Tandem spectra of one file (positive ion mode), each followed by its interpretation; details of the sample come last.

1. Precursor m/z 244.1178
100.0757, 77 = C5H10NO+ loss of C6H8O4 | 109.0284, 72 = C6H5O2+ loss of C5H13NO3 | 118.0862, 10 = C5H12NO2+ loss of C6H6O3 | 130.0499, 24 = C5H8NO3+ loss of C6H10O2 | 186.1124, 14 = C9H16NO3+ loss of C2H2O2 | 198.1124, 96 = C10H16NO3+ loss of CH2O2 | 198.1492, 16 | 208.0966, 94 = C11H14NO3+ loss of 2 H2O | 226.1071, 100 = C11H16NO4+ loss of H2O | 244.1167, 97 = C11H18NO5+ (precursor)
Result: Ion formula C11H18NO5+; adduct and structure open. Estimated probability 1.00. RT = 8.2 min

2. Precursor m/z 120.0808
65.0388, 1 = C5H5+ loss of C3H5N | 74.0601, 2 | 91.0542, 2 = C7H7+ loss of CH3N | 92.0491, 1 = C6H6N+ loss of C2H4 | 92.0575, 2 | 93.0698, 5 = C7H9+ loss of HCN | 96.9411, 1 | 97.0076, 9 | 103.0542, 19 = C8H7+ loss of NH3 | 120.0808, 100 = C8H10N+ (precursor)
Result: Ion formula C8H10N+; adduct and structure open. Possibly formed in the source. Estimated probability 1.00. RT = 7.9 min

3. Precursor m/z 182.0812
98.0600, 5 = C5H8NO+ loss of C4H4O2 | 111.0804, 21 = C7H11O+ loss of C2HNO2 | 122.0600, 15 = C7H8NO+ loss of C2H4O2 | 136.0757, 18 = C8H10NO+ loss of CH2O2 | 138.0912, 4 = C8H12NO+ loss of CO2 | 139.0755, 4 = C8H11O2+ loss of HNCO | 140.0706, 4 = C7H10NO2+ loss of C2H2O | 154.0863, 7 = C8H12NO2+ loss of CO | 164.0705, 55 = C9H10NO2+ loss of H2O | 182.0811, 100 = C9H12NO3+ (precursor)
Result: Ion formula C9H12NO3+; adduct and structure open. Estimated probability 1.00. RT = 8.0 min

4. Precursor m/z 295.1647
55.0545, 4 = C4H7+ | 59.0494, 1 = C3H7O+ | 83.0490, 3 = C5H7O+ | 101.0597, 18 = C5H9O2+ loss of C10H14N2O2 | 149.1075, 2 = C9H13N2+ loss of C6H10O4 | 177.1022, 13 = C10H13N2O+ loss of C5H10O3 | 195.1129, 13 = C10H15N2O2+ loss of C5H8O2 | 241.0494, 1 | 277.1164, 1 | 295.1648, 100 = C15H23N2O4+ (precursor)
Result: Ion formula C15H23N2O4+; adduct and structure open. Estimated probability 0.95. RT = 8.0 min

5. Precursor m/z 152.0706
81.0701, 4 = C6H9+ loss of C2HNO2 | 96.0441, 4 = C5H6NO+ loss of C3H4O | 96.0806, 4 = C6H10N+ loss of C2O2 | 107.0491, 7 = C7H7O+ loss of CH3NO | 107.9597, 4 | 110.0601, 46 = C6H8NO+ loss of C2H2O | 124.0757, 13 = C7H10NO+ loss of CO | 134.0605, 5 = C8H8NO+ loss of H2O | 138.0352, 3 | 152.0705, 100 = C8H10NO2+ (precursor)
Result: Ion formula C8H10NO2+; adduct and structure open. Estimated probability 1.00. RT = 7.9 min

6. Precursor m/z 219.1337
60.0447, 93 = C2H6NO+ loss of C7H13NO3 | 86.0965, 37 = C5H12N+ loss of C4H7NO4 | 120.0807, 9 | 132.1019, 100 = C6H14NO2+ loss of C3H5NO2 | 149.0594, 8 | 173.1283, 76 = C8H17N2O2+ loss of CH2O2 | 175.1237, 12 | 177.0546, 10 | 201.0659, 9 | 205.0473, 11
Result: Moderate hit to Serylleucine, CC(C)CC(NC(=O)C(N)CO)C(=O)O; C9H18N2O4 as [M+H]+. The formula is firmer than the structure. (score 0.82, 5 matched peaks). RT = 7.9 min

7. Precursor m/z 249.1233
148.0754, 3 | 203.0481, 3 | 204.1020, 4 | 231.1127, 100 = C13H15N2O2+ loss of H2O | 231.1380, 3 | 249.1233, 93 = C13H17N2O3+ (precursor)
Result: Best ion formula, uncertain: C13H17N2O3+. Estimated probability 0.81. RT = 8.1 min

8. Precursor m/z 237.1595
55.0545, 8 = C4H7+ loss of C9H14N2O2 | 59.0493, 2 = C3H7O+ loss of C10H14N2O | 83.0491, 5 = C5H7O+ loss of C8H14N2O | 101.0597, 29 = C5H9O2+ loss of C8H12N2 | 137.1073, 38 = C8H13N2+ loss of C5H8O2 | 237.1595, 100 = C13H21N2O2+ (precursor)
Result: Ion formula C13H21N2O2+; adduct and structure open. Estimated probability 0.98. RT = 8.1 min

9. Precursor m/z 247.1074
102.0549, 7 = C4H8NO2+ loss of C9H7NO | 130.0653, 4 = C9H8N+ loss of C4H7NO3 | 158.0599, 12 = C10H8NO+ loss of C3H7NO2 | 160.0757, 4 = C10H10NO+ loss of C3H5NO2 | 175.0867, 4 = C10H11N2O+ loss of C3H4O2 | 201.1022, 87 = C12H13N2O+ loss of CH2O2 | 229.0715, 4 | 247.1076, 100 = C13H15N2O3+ (precursor)
Result: C13H15N2O3+; most likely C13H14N2O3 as [M+H]+. No structure assigned. Estimated probability 0.86. RT = 8.1 min

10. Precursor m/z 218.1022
70.0652, 6 | 86.0601, 7 = C4H8NO+ loss of C5H8O4 | 100.0758, 7 | 114.0913, 13 | 154.0864, 25 = C8H12NO2+ loss of CH2O2 + H2O | 172.0418, 5 | 172.0968, 100 = C8H14NO3+ loss of CH2O2 | 172.1332, 20 | 182.0814, 11 | 200.0916, 19 = C9H14NO4+ loss of H2O
Result: Level 3: C9H15NO5 | [M+H]+ | CCC(C(=O)O)N1CC(O)CC1C(=O)O or isomer. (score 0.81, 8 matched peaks). RT = 7.8 min

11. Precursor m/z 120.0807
56.0497, 1 = C3H6N+ loss of C5H4 | 65.0389, 1 = C5H5+ loss of C3H5N | 74.0603, 2 | 78.9305, 1 | 91.0541, 1 = C7H7+ loss of CH3N | 92.0495, 2 = C6H6N+ loss of C2H4 | 93.0698, 6 = C7H9+ loss of HCN | 97.0076, 10 | 103.0542, 20 = C8H7+ loss of NH3 | 120.0808, 100 = C8H10N+ (precursor)
Result: Ion formula C8H10N+; adduct and structure open. Possibly formed in the source. Estimated probability 1.00. RT = 8.0 min

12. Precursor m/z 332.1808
72.0808, 73 = C4H10N+ | 86.0963, 96 = C5H12N+ | 132.1019, 100 = C6H14NO2+ | 155.0814, 53 = C7H11N2O2+ loss of C7H15NO4 | 173.0920, 75 = C7H13N2O3+ loss of C7H13NO3 | 187.1077, 75 = C8H15N2O3+ loss of C6H11NO3 | 201.0871, 50 = C8H13N2O4+ loss of C6H13NO2 | 215.1027, 52 = C9H15N2O4+ loss of C5H11NO2 | 269.0814, 50 | 286.1068, 43
Result: C14H26N3O6+; most likely C14H25N3O6 as [M+H]+. No structure assigned. Estimated probability 0.96. RT = 8.2 min

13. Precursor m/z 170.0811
96.0807, 4 = C6H10N+ loss of C2H2O3 | 106.0649, 2 = C7H8N+ loss of CH2O2 + H2O | 110.0600, 41 = C6H8NO+ loss of C2H4O2 | 124.0474, 5 | 124.0757, 48 = C7H10NO+ loss of CH2O2 | 128.9506, 5 | 134.0602, 4 = C8H8NO+ loss of 2 H2O | 146.9610, 4 | 152.0706, 30 = C8H10NO2+ loss of H2O | 170.0813, 100 = C8H12NO3+ (precursor)
Result: Ion formula C8H12NO3+; adduct and structure open. Estimated probability 0.97. RT = 7.9 min

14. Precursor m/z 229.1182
70.0651, 5 = C4H8N+ loss of C6H9NO4 | 86.0964, 64 = C5H12N+ loss of C5H5NO4 | 116.0705, 100 = C5H10NO2+ loss of C5H7NO2
Result: C10H17N2O4+; most likely C10H16N2O4 as [M+H]+. No structure assigned. Class: Carboxylic acids and derivatives. Estimated probability 0.87. RT = 8.0 min.
Possible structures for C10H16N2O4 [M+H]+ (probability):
- Pyroglutamylvaline, CC(C)C(NC(=O)C1CCC(=O)N1)C(=O)O 0.23
- Hydroxyprolyl-Proline, O=C(O)C1CCCN1C(=O)C1CC(O)CN1 0.03
- CC(C)C(N)C(=O)N1C(=O)CCC1C(=O)O 0.03
- not listed 0.71

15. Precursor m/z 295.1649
55.0546, 5 = C4H7+ | 83.0491, 2 = C5H7O+ | 99.0440, 1 = C5H7O2+ loss of C10H16N2O2 | 101.0598, 14 = C5H9O2+ loss of C10H14N2O2 | 149.1071, 2 = C9H13N2+ loss of C6H10O4 | 177.1026, 6 = C10H13N2O+ loss of C5H10O3 | 195.1128, 17 = C10H15N2O2+ loss of C5H8O2 | 249.1227, 1 = C13H17N2O3+ loss of C2H6O | 277.1179, 2 | 295.1646, 100 = C15H23N2O4+ (precursor)
Result: Ion formula C15H23N2O4+; adduct and structure open. Estimated probability 0.95. RT = 7.9 min

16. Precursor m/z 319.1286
229.0972, 4 = C13H13N2O2+ loss of C3H6O3 | 257.0924, 3 = C14H13N2O3+ loss of C2H6O2 | 301.1177, 70 = C16H17N2O4+ loss of H2O | 319.1291, 100 = C16H19N2O5+ (precursor)
Result: Best ion formula, uncertain: C16H19N2O5+. Estimated probability 0.81. RT = 7.9 min.
Possible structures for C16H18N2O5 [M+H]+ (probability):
- OCc1cc2c([nH]c3ccccc32)c(C(O)C(O)C(O)CO)n1 0.09
- 1-(1H-perimidin-2-yl)pentane-1,2,3,4,5-pentol, OCC(O)C(O)C(O)C(O)C1=Nc2cccc3cccc(c23)N1 0.05
- not listed 0.86

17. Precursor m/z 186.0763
69.0699, 22 = C5H9+ loss of C3H3NO4 | 72.0806, 15 = C4H10N+ loss of C4H2O4 | 112.0757, 15 = C6H10NO+ loss of C2H2O3 | 126.0551, 67 = C6H8NO2+ loss of C2H4O2 | 126.0915, 18 | 140.0165, 19 | 140.0706, 100 = C7H10NO2+ loss of CH2O2 | 144.0656, 14 = C6H10NO3+ loss of C2H2O | 168.0643, 32 | 186.0761, 77 = C8H12NO4+ (precursor)
Result: Ion formula C8H12NO4+; adduct and structure open. Estimated probability 0.99. RT = 7.8 min

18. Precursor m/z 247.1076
86.0962, 32 | 88.0757, 19 = C4H10NO+ loss of C9H5NO2 | 121.0650, 37 = C8H9O+ loss of C5H6N2O2 | 127.0502, 79 = C5H7N2O2+ loss of C8H8O | 132.1020, 18 | 144.0806, 54 = C10H10N+ loss of C3H5NO3 | 160.0756, 23 = C10H10NO+ loss of C3H5NO2 | 201.1239, 37 | 219.1126, 26 = C12H15N2O2+ loss of CO | 247.1076, 100 = C13H15N2O3+ (precursor)
Result: Ion formula C13H15N2O3+; adduct and structure open. Estimated probability 0.99. RT = 8.0 min

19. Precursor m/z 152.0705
81.0699, 3 = C6H9+ loss of C2HNO2 | 96.0807, 6 = C6H10N+ loss of C2O2 | 106.0650, 3 = C7H8N+ loss of CH2O2 | 107.0490, 3 = C7H7O+ loss of CH3NO | 110.0601, 46 = C6H8NO+ loss of C2H2O | 111.0443, 3 = C6H7O2+ loss of C2H3N | 124.0755, 22 = C7H10NO+ loss of CO | 124.0845, 5 | 134.0600, 7 = C8H8NO+ loss of H2O | 152.0705, 100 = C8H10NO2+ (precursor)
Result: Ion formula C8H10NO2+; adduct and structure open. Estimated probability 1.00. RT = 8.2 min

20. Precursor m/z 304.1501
86.0964, 83 = C5H12N+ | 101.0709, 19 = C4H9N2O+ | 102.0914, 11 = C5H12NO+ | 127.0502, 78 = C5H7N2O2+ loss of C7H15NO4 | 132.1019, 100 = C6H14NO2+ loss of C6H8N2O4 | 145.0609, 50 = C5H9N2O3+ loss of C7H13NO3 | 173.0556, 48 = C6H9N2O4+ loss of C6H13NO2 | 198.0873, 12 = C8H12N3O3+ loss of C4H10O3 | 240.1342, 9 = C11H18N3O3+ loss of CH2O2 + H2O | 247.1283, 14 = C10H19N2O5+ loss of C2H3NO
Result: C12H22N3O6+; most likely C12H21N3O6 as [M+H]+. No structure assigned. Estimated probability 0.96. RT = 7.8 min.
Possible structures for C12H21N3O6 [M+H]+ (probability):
- Gly-Asp-Leu, CC(C)CC(NC(=O)C(CC(=O)O)NC(=O)CN)C(=O)O 0.11
- Gly-Asp-Ile, CCC(C)C(NC(=O)C(CC(=O)O)NC(=O)CN)C(=O)O 0.11
- not listed 0.78

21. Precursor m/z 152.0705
91.0542, 12 = C7H7+ loss of CH3NO2 | 96.0444, 14 = C5H6NO+ loss of C3H4O | 106.0651, 3 = C7H8N+ loss of CH2O2 | 107.0491, 5 = C7H7O+ loss of CH3NO | 110.0600, 41 = C6H8NO+ loss of C2H2O | 117.0697, 7 | 124.0756, 14 = C7H10NO+ loss of CO | 124.1116, 4 | 134.0599, 8 = C8H8NO+ loss of H2O | 152.0705, 100 = C8H10NO2+ (precursor)
Result: Ion formula C8H10NO2+; adduct and structure open. Estimated probability 1.00. RT = 7.8 min

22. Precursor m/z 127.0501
55.0181, 3 | 71.0491, 4 | 81.0336, 2 | 81.0697, 3 | 84.0444, 7 = C4H6NO+ loss of HNCO | 99.0440, 4 | 109.0283, 5 | 109.0395, 6 = C5H5N2O+ loss of H2O | 110.0236, 21 = C5H4NO2+ loss of NH3 | 127.0501, 100 = C5H7N2O2+ (precursor)
Result: [M+H]+ of C5H6N2O2. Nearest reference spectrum Thymine, Cc1cnc(O)nc1O; the fit is partial, so an isomer is as likely. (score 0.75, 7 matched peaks). RT = 8.1 min

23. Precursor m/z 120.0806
56.0498, 1 = C3H6N+ loss of C5H4 | 74.0600, 2 | 91.0542, 3 = C7H7+ loss of CH3N | 92.0496, 3 = C6H6N+ loss of C2H4 | 92.0576, 2 | 93.0698, 7 = C7H9+ loss of HCN | 96.9949, 1 | 97.0077, 7 | 103.0542, 18 = C8H7+ loss of NH3 | 120.0807, 100 = C8H10N+ (precursor)
Result: Ion formula C8H10N+; adduct and structure open. Estimated probability 1.00. RT = 8.3 min

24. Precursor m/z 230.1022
86.0964, 68 = C5H12N+ loss of C5H4O5 | 87.0997, 48 | 109.0648, 34 = C7H9O+ loss of C3H7NO4 | 116.0706, 100 = C5H10NO2+ loss of C5H6O3 | 117.0740, 81 | 138.0550, 17 = C7H8NO2+ loss of C3H8O3 | 152.0706, 21 = C8H10NO2+ loss of C2H6O3 | 180.0654, 32 = C9H10NO3+ loss of CH6O2 | 198.0762, 10 = C9H12NO4+ loss of CH4O | 212.0917, 44 = C10H14NO4+ loss of H2O
Result: C10H16NO5+; most likely C10H15NO5 as [M+H]+. No structure assigned. Estimated probability 0.93. RT = 8.0 min.
Possible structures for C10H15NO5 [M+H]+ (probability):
- 1-(4-carboxybutanoyl)pyrrolidine-2-carboxylic acid, O=C(O)CCCC(=O)N1CCCC1C(=O)O 0.16
- CC(CC(=O)O)C(=O)N1CCCC1C(=O)O 0.16
- 1-[(3R)-3-carboxybutanoyl]pyrrolidine-2-carboxylic acid, CC(CC(=O)N1CCCC1C(=O)O)C(=O)O 0.16
- not listed 0.52

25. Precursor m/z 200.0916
86.0965, 3 | 126.0913, 10 = C7H12NO+ loss of C2H2O3 | 154.0862, 100 = C8H12NO2+ loss of CH2O2 | 182.0812, 6 = C9H12NO3+ loss of H2O | 200.0914, 34 = C9H14NO4+ (precursor)
Result: Ion formula C9H14NO4+; adduct and structure open. Class: Carboxylic acids and derivatives. Estimated probability 1.00. RT = 8.3 min

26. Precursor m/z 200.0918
73.0285, 19 = C3H5O2+ loss of C6H9NO2 | 86.0964, 7 = C5H12N+ loss of C4H2O4 | 110.0237, 44 = C5H4NO2+ loss of C4H10O2 | 126.0914, 6 = C7H12NO+ loss of C2H2O3 | 128.0341, 29 = C5H6NO3+ loss of C4H8O | 154.0133, 33 | 154.0862, 100 = C8H12NO2+ loss of CH2O2 | 182.0446, 28 | 182.0809, 17 = C9H12NO3+ loss of H2O | 200.0916, 52 = C9H14NO4+ (precursor)
Result: Ion formula C9H14NO4+; adduct and structure open. Estimated probability 0.97. RT = 7.9 min.
Possible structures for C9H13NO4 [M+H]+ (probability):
- 1-butanoyl-5-oxopyrrolidine-2-carboxylic acid, CCCC(=O)N1C(=O)CCC1C(=O)O 0.17
- 1-(2-methylpropanoyl)-5-oxopyrrolidine-2-carboxylic acid, CC(C)C(=O)N1C(=O)CCC1C(=O)O 0.09
- 1-(2-oxobutanoyl)pyrrolidine-2-carboxylic acid, CCC(=O)C(=O)N1CCCC1C(=O)O 0.07
- 1-(4-oxobutanoyl)pyrrolidine-2-carboxylic acid, O=CCCC(=O)N1CCCC1C(=O)O 0.04
- not listed 0.63

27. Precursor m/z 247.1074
68.0496, 5 = C4H6N+ loss of C9H9NO3 | 102.0547, 5 = C4H8NO2+ loss of C9H7NO | 120.0806, 5 = C8H10N+ loss of C5H5NO3 | 152.0706, 18 = C8H10NO2+ loss of C5H5NO | 158.0602, 15 = C10H8NO+ loss of C3H7NO2 | 160.0753, 4 = C10H10NO+ loss of C3H5NO2 | 175.0864, 4 = C10H11N2O+ loss of C3H4O2 | 201.1023, 88 = C12H13N2O+ loss of CH2O2 | 219.1127, 18 = C12H15N2O2+ loss of CO | 247.1073, 100 = C13H15N2O3+ (precursor)
Result: C13H15N2O3+; most likely C13H14N2O3 as [M+H]+. No structure assigned. Class: Carboxylic acids and derivatives. Estimated probability 0.83. RT = 8.2 min

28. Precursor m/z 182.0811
116.9663, 16 | 136.0757, 41 = C8H10NO+ loss of CH2O2 | 137.0599, 18 = C8H9O2+ loss of CH3NO | 139.9824, 26 | 140.0704, 7 = C7H10NO2+ loss of C2H2O | 154.0863, 12 = C8H12NO2+ loss of CO | 164.0340, 16 | 164.0706, 26 = C9H10NO2+ loss of H2O | 165.0543, 19 = C9H9O3+ loss of NH3 | 182.0807, 100 = C9H12NO3+ (precursor)
Result: Ion formula C9H12NO3+; adduct and structure open. Estimated probability 1.00. RT = 8.1 min

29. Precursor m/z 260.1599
86.0964, 22 = C5H12N+ loss of C6H10N2O4 | 101.0606, 5 = C5H9O2+ loss of C6H13N3O2 | 101.0710, 23 = C4H9N2O+ loss of C7H13NO3 | 112.0505, 3 = C4H6N3O+ loss of C7H16O3 | 118.0861, 6 = C5H12NO2+ loss of C6H10N2O2 | 129.0658, 15 = C5H9N2O2+ loss of C6H13NO2 | 132.1019, 24 = C6H14NO2+ loss of C5H8N2O2 | 214.1090, 8 | 214.1435, 10 | 260.1606, 100 = C11H22N3O4+ (precursor)
Result: C11H22N3O4+; most likely C11H21N3O4 as [M+H]+. No structure assigned. Estimated probability 0.92. RT = 7.8 min

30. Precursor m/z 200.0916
95.0491, 3 | 111.0804, 4 | 123.0439, 11 = C7H7O2+ loss of C2H7NO2 | 137.0597, 22 = C8H9O2+ loss of CH5NO2 | 154.0863, 12 = C8H12NO2+ loss of CH2O2 | 155.0705, 3 | 165.0546, 71 = C9H9O3+ loss of H2O + NH3 | 182.0810, 8 = C9H12NO3+ loss of H2O | 183.0652, 100 = C9H11O4+ loss of NH3 | 200.0916, 28 = C9H14NO4+ (precursor)
Result: Ion formula C9H14NO4+; adduct and structure open. Possibly formed in the source. Estimated probability 0.95. RT = 8.0 min

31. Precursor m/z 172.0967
55.0546, 11 = C4H7+ loss of C4H7NO3 | 69.0336, 7 = C4H5O+ loss of C4H9NO2 | 83.0854, 21 = C6H11+ loss of C2H3NO3 | 98.0964, 8 = C6H12N+ loss of C2H2O3 | 109.0647, 9 = C7H9O+ loss of CH5NO2 | 112.0755, 9 = C6H10NO+ loss of C2H4O2 | 126.0913, 100 = C7H12NO+ loss of CH2O2 | 148.9775, 11 | 154.0860, 26 = C8H12NO2+ loss of H2O | 172.0968, 32 = C8H14NO3+ (precursor)
Result: Ion formula C8H14NO3+; adduct and structure open. Estimated probability 0.99. RT = 8.1 min

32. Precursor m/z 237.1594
55.0545, 8 = C4H7+ loss of C9H14N2O2 | 59.0494, 2 = C3H7O+ loss of C10H14N2O | 83.0492, 5 = C5H7O+ loss of C8H14N2O | 101.0597, 27 = C5H9O2+ loss of C8H12N2 | 137.1074, 35 = C8H13N2+ loss of C5H8O2 | 175.0859, 1 | 181.0976, 1 | 219.1132, 3 | 237.1595, 100 = C13H21N2O2+ (precursor)
Result: Ion formula C13H21N2O2+; adduct and structure open. Estimated probability 0.98. RT = 8.0 min

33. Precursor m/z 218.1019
84.0445, 23 = C4H6NO+ loss of C5H10O4 | 102.0548, 21 = C4H8NO2+ loss of C5H8O3 | 115.0403, 12 | 130.0500, 100 = C5H8NO3+ loss of C4H8O2 | 145.0839, 14 | 148.0605, 66 = C5H10NO4+ loss of C4H6O | 172.0425, 16 | 172.0960, 13 = C8H14NO3+ loss of CH2O2 | 172.1331, 18 | 200.0378, 14
Result: C9H16NO5+; most likely C9H15NO5 as [M+H]+. No structure assigned. Estimated probability 0.99. RT = 8.0 min.
Possible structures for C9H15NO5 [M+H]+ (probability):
- 2-(butanoylamino)pentanedioic acid, CCCC(=O)NC(CCC(=O)O)C(=O)O 0.19
- not listed 0.81

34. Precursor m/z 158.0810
97.0076, 7 | 98.0964, 3 | 106.9918, 8 | 112.0757, 100 = C6H10NO+ loss of CH2O2 | 116.1070, 6 | 125.0025, 22 | 130.0651, 7 | 140.0710, 5 = C7H10NO2+ loss of H2O | 140.1069, 4 | 158.0813, 22 = C7H12NO3+ (precursor)
Result: Ion formula C7H12NO3+; adduct and structure open. Estimated probability 1.00. RT = 8.2 min.
Possible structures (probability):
- 2-aminoheptanedioic acid, NC(CCCCC(=O)O)C(=O)O as [M+H-H2O]+ 0.19
- 5-methyl-6-oxopiperidine-2-carboxylic acid, CC1CCC(C(=O)O)NC1=O as [M+H]+ 0.05
- not listed 0.76

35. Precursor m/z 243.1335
84.0443, 57 = C4H6NO+ loss of C7H13NO3 | 86.0963, 84 = C5H12N+ loss of C6H7NO4 | 98.0964, 8 = C6H12N+ loss of C5H7NO4 | 129.0657, 7 = C5H9N2O2+ loss of C6H10O2 | 132.1019, 100 = C6H14NO2+ loss of C5H5NO2 | 141.0657, 8 = C6H9N2O2+ loss of C5H10O2 | 197.1283, 86 = C10H17N2O2+ loss of CH2O2 | 225.1235, 4 | 243.1339, 22 = C11H19N2O4+ (precursor)
Result: Ion formula C11H19N2O4+; adduct and structure open. Estimated probability 1.00. RT = 7.8 min

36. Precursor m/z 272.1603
70.0653, 16 = C4H8N+ | 86.0964, 56 = C5H12N+ loss of C7H10N2O4 | 116.0705, 60 = C5H10NO2+ loss of C7H12N2O2 | 129.1023, 16 = C6H13N2O+ loss of C6H9NO3 | 130.0867, 25 = C6H12NO2+ loss of C6H10N2O2 | 141.0659, 32 = C6H9N2O2+ loss of C6H13NO2 | 158.1178, 16 = C8H16NO2+ loss of C4H6N2O2 | 215.1392, 16 = C10H19N2O3+ loss of C2H3NO | 226.1441, 24 | 272.1589, 100 = C12H22N3O4+ (precursor)
Result: Ion formula C12H22N3O4+; adduct and structure open. Estimated probability 0.90. RT = 7.9 min

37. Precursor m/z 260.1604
84.0808, 6 = C5H10N+ loss of C6H12N2O4 | 86.0964, 74 = C5H12N+ loss of C6H10N2O4 | 101.0710, 95 = C4H9N2O+ loss of C7H13NO3 | 129.0659, 73 = C5H9N2O2+ loss of C6H13NO2 | 129.1025, 5 = C6H13N2O+ loss of C5H9NO3 | 132.1019, 100 = C6H14NO2+ loss of C5H8N2O2 | 203.1396, 9 = C9H19N2O3+ loss of C2H3NO | 214.1069, 6 = C10H16NO4+ loss of CH6N2 | 214.1437, 7 | 224.1271, 5
Result: C11H22N3O4+; most likely C11H21N3O4 as [M+H]+. No structure assigned. Class: Carboxylic acids and derivatives. Estimated probability 0.97. RT = 8.0 min

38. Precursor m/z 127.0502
55.0182, 3 = C3H3O+ loss of C2H4N2O | 71.0493, 3 = C4H7O+ loss of CN2O | 81.0447, 64 = C4H5N2+ loss of CH2O2 | 84.0443, 5 = C4H6NO+ loss of HNCO | 99.0441, 3 | 99.0551, 3 = C4H7N2O+ loss of CO | 109.0282, 3 | 109.0397, 4 = C5H5N2O+ loss of H2O | 110.0236, 19 = C5H4NO2+ loss of NH3 | 127.0502, 100 = C5H7N2O2+ (precursor)
Result: Ion formula C5H7N2O2+; adduct and structure open. Estimated probability 1.00. RT = 7.9 min

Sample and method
Source: Homo sapiens
Preparation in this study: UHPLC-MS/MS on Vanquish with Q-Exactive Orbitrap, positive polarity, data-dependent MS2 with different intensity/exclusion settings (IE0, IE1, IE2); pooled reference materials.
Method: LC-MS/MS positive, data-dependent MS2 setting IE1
Material: stool
Extract: wet
Treatment: vegan diet
Project: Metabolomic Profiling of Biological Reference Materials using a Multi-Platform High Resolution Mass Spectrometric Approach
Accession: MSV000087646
